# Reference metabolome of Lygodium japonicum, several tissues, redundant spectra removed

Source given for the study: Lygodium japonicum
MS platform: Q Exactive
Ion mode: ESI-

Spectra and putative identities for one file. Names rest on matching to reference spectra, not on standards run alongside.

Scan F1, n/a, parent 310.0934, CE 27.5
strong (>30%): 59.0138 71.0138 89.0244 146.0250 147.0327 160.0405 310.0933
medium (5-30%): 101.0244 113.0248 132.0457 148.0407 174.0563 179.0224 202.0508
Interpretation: Ion C14H16NO7-, likely [M-H]- of C14H17NO7; structure open. Estimated probability 1.00.
Assigned peaks: 59.0138 C2H3O2-; 71.0138 C3H3O2-; 89.0244 C3H5O3-; 101.0244 C4H5O3-; 113.0248 C5H5O3-; 132.0457 C8H6NO-; 147.0327 C8H5NO2-•; 148.0407 C8H6NO2-; 160.0405 C9H6NO2-; 174.0563 C10H8NO2-; 179.0224 C8H5NO4-•; 202.0508 C11H8NO3-; 310.0933 C14H16NO7- precursor

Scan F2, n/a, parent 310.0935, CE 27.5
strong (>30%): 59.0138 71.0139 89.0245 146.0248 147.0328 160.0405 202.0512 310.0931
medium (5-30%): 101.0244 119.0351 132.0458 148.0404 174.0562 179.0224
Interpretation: Ion C14H16NO7-, likely [M-H]- of C14H17NO7; structure open. Estimated probability 1.00.
Assigned peaks: 59.0138 C2H3O2-; 71.0139 C3H3O2-; 89.0245 C3H5O3-; 101.0244 C4H5O3-; 119.0351 C4H7O4-; 132.0458 C8H6NO-; 147.0328 C8H5NO2-•; 148.0404 C8H6NO2-; 160.0405 C9H6NO2-; 174.0562 C10H8NO2-; 179.0224 C8H5NO4-•; 202.0512 C11H8NO3-; 310.0931 C14H16NO7- precursor

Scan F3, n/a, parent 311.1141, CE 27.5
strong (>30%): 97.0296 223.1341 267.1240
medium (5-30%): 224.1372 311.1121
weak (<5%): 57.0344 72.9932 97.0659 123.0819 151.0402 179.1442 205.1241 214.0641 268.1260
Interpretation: Ion C15H19O7-, likely [M-H]- of C15H20O7; structure open. Estimated probability 0.97.
Assigned peaks: 97.0296 C5H5O2-; 97.0659 C6H9O-; 179.1442 C12H19O-; 205.1241 C13H17O2-; 223.1341 C13H19O3-; 267.1240 C14H19O5-; 311.1121 C15H19O7- precursor

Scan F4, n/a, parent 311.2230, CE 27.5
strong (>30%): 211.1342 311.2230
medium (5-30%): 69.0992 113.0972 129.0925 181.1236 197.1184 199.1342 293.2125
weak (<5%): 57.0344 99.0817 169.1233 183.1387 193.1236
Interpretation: Ion C18H31O4-, likely [M-H]- of C18H32O4; structure open. Estimated probability 0.98.
Assigned peaks: 57.0344 C3H5O-; 99.0817 C6H11O-; 113.0972 C7H13O-; 129.0925 C7H13O2-; 169.1233 C10H17O2-; 181.1236 C11H17O2-; 183.1387 C11H19O2-; 193.1236 C12H17O2-; 197.1184 C11H17O3-; 199.1342 C11H19O3-; 211.1342 C12H19O3-; 293.2125 C18H29O3-; 311.2230 C18H31O4- precursor
Possible structures for C18H32O4 [M-H]- (probability): CCCCCC1OC1CC1OC1CCCCCCCC(=O)O: 16%; none of these: 84%

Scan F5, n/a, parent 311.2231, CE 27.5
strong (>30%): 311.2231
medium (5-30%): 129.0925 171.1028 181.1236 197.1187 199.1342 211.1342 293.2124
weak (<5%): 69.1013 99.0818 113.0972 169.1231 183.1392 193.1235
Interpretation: Ion C18H31O4-, likely [M-H]- of C18H32O4; structure open. Estimated probability 0.99.
Assigned peaks: 99.0818 C6H11O-; 113.0972 C7H13O-; 129.0925 C7H13O2-; 169.1231 C10H17O2-; 171.1028 C9H15O3-; 181.1236 C11H17O2-; 183.1392 C11H19O2-; 193.1235 C12H17O2-; 197.1187 C11H17O3-; 199.1342 C11H19O3-; 211.1342 C12H19O3-; 293.2124 C18H29O3-; 311.2231 C18H31O4- precursor
Possible structures for C18H32O4 [M-H]- (probability): CCCCCC1OC1CC1OC1CCCCCCCC(=O)O: 16%; none of these: 84%

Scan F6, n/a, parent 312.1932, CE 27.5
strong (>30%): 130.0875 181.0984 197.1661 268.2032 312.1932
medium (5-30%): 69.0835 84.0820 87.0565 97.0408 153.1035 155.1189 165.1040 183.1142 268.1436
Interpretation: Ion C15H26N3O4-, likely [M-H]- of C15H27N3O4; structure open. Likely class: Carboxylic acids and derivatives. Estimated probability 0.97.
Assigned peaks: 84.0820 C5H10N-; 87.0565 C3H7N2O-; 97.0408 C4H5N2O-; 130.0875 C6H12NO2-; 153.1035 C8H13N2O-; 155.1189 C8H15N2O-; 165.1040 C9H13N2O-; 181.0984 C9H13N2O2-; 183.1142 C9H15N2O2-; 197.1661 C11H21N2O-; 268.2032 C14H26N3O2-; 312.1932 C15H26N3O4- precursor
Possible structures for C15H27N3O4 [M-H]- (probability): CC(C)CC(NC(=O)C1(NC(=O)C(C)N)CCCC1)C(=O)O (in silico): 13%; none of these: 87%

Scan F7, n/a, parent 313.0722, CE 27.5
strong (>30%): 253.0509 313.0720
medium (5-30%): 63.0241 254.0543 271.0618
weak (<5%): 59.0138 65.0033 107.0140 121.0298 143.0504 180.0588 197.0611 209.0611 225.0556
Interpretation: [M-H]-, C17H14O6, O=C(C)OC1C(=O)c2c(O)cc(O)cc2OC1c1ccccc1, [(2S,3S)-5,7-dihydroxy-4-oxo-2-phenyl-2,3-dihydrochromen-3-yl] acetate [level 2]. Class: Phenylpropanoids and polyketides / Flavonoids.
Assigned peaks: 59.0138 C2H3O2- acetate or sugar cross-ring ion; 63.0241 C5H3-; 65.0033 C4HO-; 143.0504 C10H7O-; 197.0611 C13H9O2-; 209.0611 C14H9O2-; 225.0556 C14H9O3-; 253.0509 C15H9O4- from *C1C(=O)c2c(O)cc(O)cc2OC1c1ccccc1; 271.0618 C15H11O5-; 313.0720 C17H13O6- precursor

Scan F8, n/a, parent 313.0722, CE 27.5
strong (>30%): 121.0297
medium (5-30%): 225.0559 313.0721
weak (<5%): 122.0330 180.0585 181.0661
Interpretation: Ion C17H13O6-, likely [M-H]- of C17H14O6; structure open. Estimated probability 0.98.
Assigned peaks: 121.0297 C7H5O2-; 181.0661 C13H9O-; 225.0559 C14H9O3-; 313.0721 C17H13O6- precursor

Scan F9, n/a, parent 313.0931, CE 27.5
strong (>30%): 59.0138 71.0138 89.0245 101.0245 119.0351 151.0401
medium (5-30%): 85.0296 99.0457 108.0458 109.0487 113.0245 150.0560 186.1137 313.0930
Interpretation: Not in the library, but it fragments like Hydroxytyrosol 1-O-glucoside (OCC1OC(OCCc2ccc(O)c(O)c2)C(O)C(O)C1O) offset by -2.0157 = -H2. 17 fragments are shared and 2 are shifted. Formula C14H18O8, [M-H]-. The link is tentative.
Assigned peaks: 59.0138 C2H3O2-; 71.0138 C3H3O2-; 85.0296 C4H5O2-; 89.0245 C3H5O3-; 101.0245 C4H5O3-; 113.0245 C5H5O3-; 119.0351 C4H7O4-; 151.0401 C8H7O3-; 313.0930 C14H17O8- precursor

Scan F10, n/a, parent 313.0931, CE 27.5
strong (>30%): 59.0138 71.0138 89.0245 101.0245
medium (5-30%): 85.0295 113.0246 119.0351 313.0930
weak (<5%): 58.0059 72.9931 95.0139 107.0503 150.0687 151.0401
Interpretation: Ion C14H17O8-, likely [M-H]- of C14H18O8; structure open. Likely class: Organooxygen compounds. Estimated probability 1.00.
Assigned peaks: 59.0138 C2H3O2-; 71.0138 C3H3O2-; 72.9931 C2HO3-; 85.0295 C4H5O2-; 89.0245 C3H5O3-; 101.0245 C4H5O3-; 107.0503 C7H7O-; 113.0246 C5H5O3-; 119.0351 C4H7O4-; 313.0930 C14H17O8- precursor
Possible structures for C14H18O8 [M-H]- (probability): Mandelic acid O-Glucopyranoside, O=C(O)C(OC1OC(CO)C(O)C(O)C1O)c1ccccc1: 18%; O=C(O)c1ccccc1COC1OC(CO)C(O)C(O)C1O: 3%; none of these: 79%

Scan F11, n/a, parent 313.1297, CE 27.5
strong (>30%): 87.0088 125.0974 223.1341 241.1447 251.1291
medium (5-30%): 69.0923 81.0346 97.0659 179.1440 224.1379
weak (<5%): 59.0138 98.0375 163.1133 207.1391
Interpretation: Ion C15H21O7-, likely [M-H]- of C15H22O7; structure open. Estimated probability 0.99.
Assigned peaks: 81.0346 C5H5O-; 87.0088 C3H3O3-; 97.0659 C6H9O-; 125.0974 C8H13O-; 163.1133 C11H15O-; 179.1440 C12H19O-; 223.1341 C13H19O3-; 241.1447 C13H21O4-; 251.1291 C14H19O4-
Possible structures for C15H22O7 [M-H]- (probability): O=C(O)CCCCCCC1C(=O)CC(O)C1CC(=O)C(=O)O: 10%; none of these: 90%

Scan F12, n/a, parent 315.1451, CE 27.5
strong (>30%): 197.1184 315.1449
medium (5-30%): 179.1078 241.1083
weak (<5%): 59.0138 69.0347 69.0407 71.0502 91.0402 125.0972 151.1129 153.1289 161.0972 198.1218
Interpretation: The ion is C15H23O7-. Estimated probability 1.00.
Assigned peaks: 179.1078 C11H15O2-; 197.1184 C11H17O3-; 241.1083 C12H17O5-; 315.1449 C15H23O7- precursor

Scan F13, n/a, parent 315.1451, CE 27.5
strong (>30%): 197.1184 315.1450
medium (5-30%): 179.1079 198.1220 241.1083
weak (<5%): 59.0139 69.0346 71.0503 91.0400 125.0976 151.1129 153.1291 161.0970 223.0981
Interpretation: The ion is C15H23O7-. Estimated probability 1.00.
Assigned peaks: 179.1079 C11H15O2-; 197.1184 C11H17O3-; 241.1083 C12H17O5-; 315.1450 C15H23O7- precursor

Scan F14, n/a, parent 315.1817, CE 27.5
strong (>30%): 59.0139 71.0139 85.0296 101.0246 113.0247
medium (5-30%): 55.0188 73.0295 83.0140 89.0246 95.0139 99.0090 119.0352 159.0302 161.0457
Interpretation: Ion C16H27O6-, likely [M-H]- of C16H28O6; structure open. Likely class: Prenol lipids. Estimated probability 0.98.
Assigned peaks: 55.0188 C3H3O-; 59.0139 C2H3O2-; 71.0139 C3H3O2-; 73.0295 C3H5O2-; 83.0140 C4H3O2-; 85.0296 C4H5O2-; 89.0246 C3H5O3-; 95.0139 C5H3O2-; 99.0090 C4H3O3-; 101.0246 C4H5O3-; 113.0247 C5H5O3-; 119.0352 C4H7O4-; 159.0302 C6H7O5-; 161.0457 C6H9O5-
Possible structures for C16H28O6 [M-H]- (probability): CC1=CCC(C(C)(C)OC2OC(CO)C(O)C(O)C2O)CC1: 5%; CC1(C)C2CCC1(C)C(OC1OC(CO)C(O)C(O)C1O)C2: 4%; Perilloside C, C=C(C)C1CCC(COC2OC(CO)C(O)C(O)C2O)CC1: 4%; Geranyl beta-D-glucopyranoside, CC(C)=CCCC(C)=CCOC1OC(CO)C(O)C(O)C1O: 4%; none of these: 83%

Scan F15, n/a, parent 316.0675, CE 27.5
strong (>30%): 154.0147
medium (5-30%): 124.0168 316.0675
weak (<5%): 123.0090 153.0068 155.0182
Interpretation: Ion C12H14NO9-, likely [M-H]- of C12H15NO9; structure open. Likely class: Organooxygen compounds. Estimated probability 1.00.
Assigned peaks: 154.0147 C6H4NO4-; 316.0675 C12H14NO9- precursor
Possible structures for C12H15NO9 [M-H]- (probability): O=[N+]([O-])c1ccc(O)c(OC2OC(CO)C(O)C(O)C2O)c1 (in silico): 7%; O=[N+]([O-])c1ccc(OC2OC(CO)C(O)C(O)C2O)c(O)c1 (in silico): 6%; none of these: 87%

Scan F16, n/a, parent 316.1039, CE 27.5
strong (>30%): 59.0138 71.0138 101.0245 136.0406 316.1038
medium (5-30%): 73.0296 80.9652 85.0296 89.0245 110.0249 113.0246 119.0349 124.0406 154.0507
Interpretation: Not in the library, but it fragments like Hydroxytyrosol 1-O-glucoside (OCC1OC(OCCc2ccc(O)c(O)c2)C(O)C(O)C1O) offset by +0.9952 = +N -CH. (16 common, 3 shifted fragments) So [M-H]- of C13H19NO8. The formula is firmer than the structure.
Assigned peaks: 59.0138 C2H3O2-; 71.0138 C3H3O2-; 73.0296 C3H5O2-; 85.0296 C4H5O2-; 89.0245 C3H5O3-; 101.0245 C4H5O3-; 113.0246 C5H5O3-; 119.0349 C4H7O4-; 124.0406 C6H6NO2-; 136.0406 C7H6NO2-; 154.0507 C7H8NO3-; 316.1038 C13H18NO8- precursor

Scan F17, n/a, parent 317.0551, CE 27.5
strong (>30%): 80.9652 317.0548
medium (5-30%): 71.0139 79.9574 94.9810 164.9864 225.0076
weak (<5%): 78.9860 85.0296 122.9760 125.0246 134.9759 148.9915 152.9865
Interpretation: The ion is C9H17O10S-. Estimated probability 0.99.
Assigned peaks: 71.0139 C3H3O2-; 78.9860 CH3O2S-; 80.9652 HO3S-; 85.0296 C4H5O2-; 94.9810 CH3O3S-; 122.9760 C2H3O4S-; 125.0246 C6H5O3-; 134.9759 C3H3O4S-; 148.9915 C4H5O4S-; 152.9865 C3H5O5S-; 164.9864 C4H5O5S-; 225.0076 C6H9O7S-; 317.0548 C9H17O10S- precursor

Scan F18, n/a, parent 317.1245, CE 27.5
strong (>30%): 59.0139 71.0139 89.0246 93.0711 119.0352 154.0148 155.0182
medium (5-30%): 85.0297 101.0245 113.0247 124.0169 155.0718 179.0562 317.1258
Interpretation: The ion is C14H21O8-. Estimated probability 1.00.
Assigned peaks: 59.0139 C2H3O2-; 71.0139 C3H3O2-; 85.0297 C4H5O2-; 89.0246 C3H5O3-; 93.0711 C7H9-; 101.0245 C4H5O3-; 113.0247 C5H5O3-; 119.0352 C4H7O4-; 155.0718 C8H11O3-; 179.0562 C6H11O6-; 317.1258 C14H21O8- precursor

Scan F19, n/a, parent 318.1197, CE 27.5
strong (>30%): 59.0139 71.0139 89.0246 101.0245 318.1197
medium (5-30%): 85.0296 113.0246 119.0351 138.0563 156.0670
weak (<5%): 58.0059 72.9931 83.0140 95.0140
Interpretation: Ion C13H20NO8-, likely [M-H]- of C13H21NO8; structure open. Estimated probability 0.99.
Assigned peaks: 59.0139 C2H3O2-; 71.0139 C3H3O2-; 85.0296 C4H5O2-; 89.0246 C3H5O3-; 101.0245 C4H5O3-; 113.0246 C5H5O3-; 119.0351 C4H7O4-; 138.0563 C7H8NO2-; 156.0670 C7H10NO3-; 318.1197 C13H20NO8- precursor

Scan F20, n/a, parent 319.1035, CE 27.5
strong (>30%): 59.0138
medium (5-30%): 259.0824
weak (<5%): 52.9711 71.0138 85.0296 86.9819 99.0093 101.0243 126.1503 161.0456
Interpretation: The ion is C13H19O9-. Estimated probability 1.00.
Assigned peaks: 59.0138 C2H3O2-; 259.0824 C11H15O7-
